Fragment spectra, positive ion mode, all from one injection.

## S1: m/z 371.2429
81.0705/0.150 C6H9+, 83.0862/0.141 C6H11+, 89.0602/0.620 C4H9O2+, 93.0703/0.115 C7H9+, 95.0860/0.198 C7H11+
97.0654/0.131 C6H9O+, 99.0807/0.076 C6H11O+, 105.0704/0.086 C8H9+, 107.0859/0.150 C8H11+, 109.0650/0.270 C7H9O+
109.1015/0.308 C8H13+, 111.0807/0.151 C7H11O+, 113.0600/0.250 C6H9O2+, 119.0858/0.126 C9H11+, 121.1014/0.397
123.0807/1.000, 123.1170/0.262 C9H15+, 124.1205/0.082, 125.0962/0.119 C8H13O+, 133.1015/0.114 C10H13+
135.1166/0.092 C10H15+, 137.0962/0.136, 145.1015/0.109 C11H13+, 145.1224/0.284 C8H17O2+, 147.1167/0.116 C11H15+
149.0961/0.182 C10H13O+, 151.1115/0.099 C10H15O+, 153.0915/0.084 C9H13O2+, 159.0806/0.132 C11H11O+, 159.1169/0.079 C12H15+
163.1115/0.104 C11H15O+, 173.0962/0.093 C12H13O+, 183.1383/0.093 C11H19O2+, 184.1416/0.087, 191.1057/0.112
313.2021/0.195 C17H29O5+ loss of C3H6O
Annotation: C20H35O6+; most likely C20H34O6 as [M+H]+. No structure assigned. Observed at 614 s.
Chance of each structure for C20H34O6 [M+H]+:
C=C1CC(C)C(O)C(C)C(O)C(C)C(=O)OC(C)C(C)C(O)C(C)C1=O: 0.08
CCC1OC(=O)C(C)C(O)C(C)C(=O)C(C)CC(C)C(=O)CC(O)C1C: 0.07
COC1C(C)CC(C)C(=O)C=CC(C)(O)C(C)OC(=O)C(C)C(O)C1C: 0.04
Platenolide II, CCC1CC(C)C(O)C=CC=CCC(C)OC(=O)CC(O)C(OC)C1O: 0.03
something else: 0.78

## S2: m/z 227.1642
93.0704/0.022, 111.0807/0.061 C7H11O+, 127.0755/0.122 C7H11O2+, 139.0753/0.272 C8H11O2+ loss of C5H12O, 149.1324/0.021
167.1430/0.048 C11H19O+ loss of C2H4O2, 177.1273/0.021, 195.1379/1.000 C12H19O2+ loss of CH4O
Annotation: C13H23O3+; most likely C13H22O3 as [M+H]+. No structure assigned. Observed at 612 s.
Chance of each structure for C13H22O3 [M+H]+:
Methyl dihydrojasmonate, CCCCCC1C(=O)CCC1CC(=O)OC: 0.40
methyl 2-hexyl-3-oxocyclopentane-1-carboxylate, CCCCCCC1C(=O)CCC1C(=O)OC: 0.05
something else: 0.55

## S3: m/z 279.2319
81.0704/0.223 C6H9+, 93.0705/0.150 C7H9+, 95.0861/0.336 C7H11+, 97.0653/0.119 C6H9O+, 107.0860/0.260 C8H11+
109.0651/0.107 C7H9O+, 109.1016/0.598 C8H13+, 111.0808/0.196 C7H11O+, 119.0859/0.142 C9H11+, 121.1014/0.374
123.0807/0.181, 123.1170/0.242 C9H15+, 125.0962/0.146 C8H13O+, 133.1014/0.131 C10H13+, 135.1170/0.238 C10H15+
137.0962/0.809, 139.1118/0.252 C9H15O+, 145.1014/0.123 C11H13+, 147.1168/0.117 C11H15+, 149.0234/0.141
149.0959/0.143 C10H13O+, 149.1325/0.257 C11H17+, 151.1116/0.249 C10H15O+, 159.1168/0.137, 163.1120/0.119 C11H15O+
173.1328/0.164, 187.1485/0.109, 193.1586/0.124 C13H21O+ loss of C5H10O, 203.1798/0.142 C15H23+ loss of C3H8O2, 205.1587/0.167 C14H21O+ loss of C4H10O
219.1743/0.147 C15H23O+ loss of C3H8O, 223.0752/0.104, 223.1331/0.103, 261.1853/0.270, 261.2212/0.179
279.2321/1.000 C18H31O2+ precursor
Annotation: Ion formula C18H31O2+; adduct and structure open. Observed at 614 s.

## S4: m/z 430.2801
81.0705/0.353 C6H9+, 83.0861/0.350 C6H11+, 85.0654/0.210 C5H9O+, 93.0705/0.323 C7H9+, 95.0861/0.702 C7H11+
97.0652/0.854 C6H9O+, 99.0445/0.434 C5H7O2+, 99.0810/0.281 C6H11O+, 101.0602/0.257 C5H9O2+, 107.0860/0.492 C8H11+
109.0652/0.473 C7H9O+, 109.1016/1.000 C8H13+, 111.0445/0.255 C6H7O2+, 111.0808/0.486 C7H11O+, 113.0601/0.714 C6H9O2+
115.0757/0.311 C6H11O2+, 119.0859/0.257 C9H11+, 121.1015/0.660, 123.0807/0.754, 123.1171/0.667 C9H15+
125.0963/0.479 C8H13O+, 127.0755/0.352 C7H11O2+, 133.1017/0.271 C10H13+, 135.1168/0.335 C10H15+, 137.0963/0.331
139.0754/0.338 C8H11O2+, 139.1120/0.192 C9H15O+, 141.0910/0.232 C8H13O2+, 149.1326/0.295 C11H17+, 151.1118/0.186 C10H15O+
153.0911/0.296 C9H13O2+, 163.1482/0.233 C12H19+, 169.0864/0.198 C9H13O3+, 171.1017/0.195 C9H15O3+, 335.2589/0.196 C21H35O3+ loss of CH5NO4
345.2422/0.294
Annotation: Tentative composition C22H40NO7+. Observed at 617 s.

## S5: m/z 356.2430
79.0549/0.039, 81.0705/0.046 C6H9+, 83.0861/0.033, 93.0705/0.105 C7H9+, 95.0861/0.110 C7H11+
97.0653/0.196 C6H9O+, 99.0445/0.563 C5H7O2+, 101.0602/0.124 C5H9O2+, 105.0704/0.112 C8H9+, 107.0860/0.136 C8H11+
109.0652/0.053 C7H9O+, 109.1016/0.156 C8H13+, 111.0808/0.066 C7H11O+, 113.0600/0.032, 115.0757/0.055 C6H11O2+
119.0859/0.072 C9H11+, 121.1015/1.000, 123.0807/0.225, 123.1170/0.082 C9H15+, 125.0965/0.047 C8H13O+
129.0911/0.045 C7H13O2+, 133.1013/0.074 C10H13+, 135.1169/0.045 C10H15+, 137.0962/0.065, 139.0756/0.040 C8H11O2+
147.1171/0.044 C11H15+, 149.0961/0.070 C10H13O+, 149.1325/0.044 C11H17+, 151.1117/0.039, 153.0909/0.032
157.0862/0.076 C8H13O3+, 161.1326/0.100 C12H17+, 163.1119/0.064 C11H15O+, 279.1957/0.063 C17H27O3+ loss of C2H7NO2, 303.2315/0.056
321.2422/0.079
Annotation: Ion formula C19H34NO5+; adduct and structure open. Observed at 613 s.

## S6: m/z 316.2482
81.0705/0.193 C6H9+, 83.0862/0.137 C6H11+, 93.0705/0.089 C7H9+, 95.0860/0.331 C7H11+, 97.1017/0.183 C7H13+
99.0810/0.095 C6H11O+, 107.0861/0.102 C8H11+, 109.1016/0.337 C8H13+, 111.0808/0.126 C7H11O+, 111.1171/0.208 C8H15+
113.0602/0.151 C6H9O2+, 113.0965/0.113 C7H13O+, 116.0711/0.082, 119.0858/0.105 C9H11+, 121.1016/0.156
123.0807/0.107, 123.1171/0.232 C9H15+, 127.1121/0.082 C8H15O+, 133.1015/0.088 C10H13+, 134.0815/0.246
135.1170/0.112 C10H15+, 137.0961/0.149, 137.1328/0.081 C10H17+, 147.1170/0.115 C11H15+, 149.1329/0.097 C11H17+
151.1121/0.121 C10H15O+, 155.1064/0.202 C9H15O2+, 169.1225/0.183 C10H17O2+, 203.1795/0.315 C15H23+, 221.1900/1.000 C15H25O+ loss of C2H9NO3
239.2008/0.684 C15H27O2+ loss of C2H7NO2, 249.1846/0.366, 267.1957/0.182 C16H27O3+ loss of CH7NO, 281.2423/0.084, 285.2061/0.559
299.2219/0.088 C17H31O4+ loss of NH3
Annotation: Ion formula C17H34NO4+; adduct and structure open. Observed at 615 s.

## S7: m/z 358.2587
79.0548/0.024, 81.0705/0.243 C6H9+, 83.0862/0.049 C6H11+, 93.0704/0.069 C7H9+, 95.0860/0.251 C7H11+
97.0653/0.127 C6H9O+, 97.1018/0.021, 99.0445/0.262 C5H7O2+, 99.0809/0.021, 101.0601/0.189 C5H9O2+
105.0702/0.026, 107.0859/0.100 C8H11+, 109.0652/0.045 C7H9O+, 109.1015/0.268 C8H13+, 111.0808/0.043 C7H11O+
113.0600/0.026, 115.0756/0.041 C6H11O2+, 119.0858/0.042 C9H11+, 121.1014/0.100, 123.0808/0.134
123.1171/1.000 C9H15+, 125.0961/0.029, 129.0912/0.042 C7H13O2+, 133.1013/0.139 C10H13+, 135.1169/0.094 C10H15+
137.0960/0.037, 147.1168/0.041 C11H15+, 149.1328/0.034, 151.1118/0.231 C10H15O+, 157.0863/0.036
163.1480/0.034, 173.1322/0.027, 183.1383/0.043 C11H19O2+, 191.1431/0.058 C13H19O+
Annotation: C19H36NO5+; most likely C19H32O5 as [M+NH4]+. No structure assigned. Observed at 619 s.

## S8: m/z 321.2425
81.0705/0.275 C6H9+, 83.0862/0.168 C6H11+, 93.0705/0.257 C7H9+, 95.0860/0.464 C7H11+, 105.0703/0.197 C8H9+
107.0860/0.558 C8H11+, 109.0651/0.227 C7H9O+, 109.1015/0.941 C8H13+, 119.0858/0.353 C9H11+, 121.1014/0.584
123.0807/0.461, 123.1171/0.552 C9H15+, 133.1013/0.292 C10H13+, 135.1169/0.307 C10H15+, 137.0964/0.227
145.1013/0.220 C11H13+, 147.1169/0.359 C11H15+, 149.1326/1.000 C11H17+, 159.1171/0.318 C12H15+, 161.1324/0.209 C12H17+
163.1118/0.159 C11H15O+, 173.1327/0.196 C13H17+, 177.0909/0.227 C11H13O2+, 185.1327/0.264, 187.1480/0.268 C14H19+
201.1642/0.158 C15H21+, 247.1329/0.508, 257.2263/0.225, 261.1494/0.228, 275.2376/0.174 C19H31O+ loss of CH2O2
285.2216/0.399 C20H29O+ loss of 2 H2O, 289.1438/0.181, 289.1797/0.179, 303.1960/0.175, 303.2325/0.868 C20H31O2+ loss of H2O
321.2414/0.240 C20H33O3+ precursor
Annotation: C20H33O3+; most likely C20H32O3 as [M+H]+. No structure assigned. Class: Prenol lipids. Observed at 613 s.

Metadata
Source given for the study: environmental samples
Acquired on: Q Exactive
Study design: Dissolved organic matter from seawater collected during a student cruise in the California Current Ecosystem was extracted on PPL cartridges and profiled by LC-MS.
Extract: solid-phase extraction, PPL cartridge
Material: seawater dissolved organic matter
Setting: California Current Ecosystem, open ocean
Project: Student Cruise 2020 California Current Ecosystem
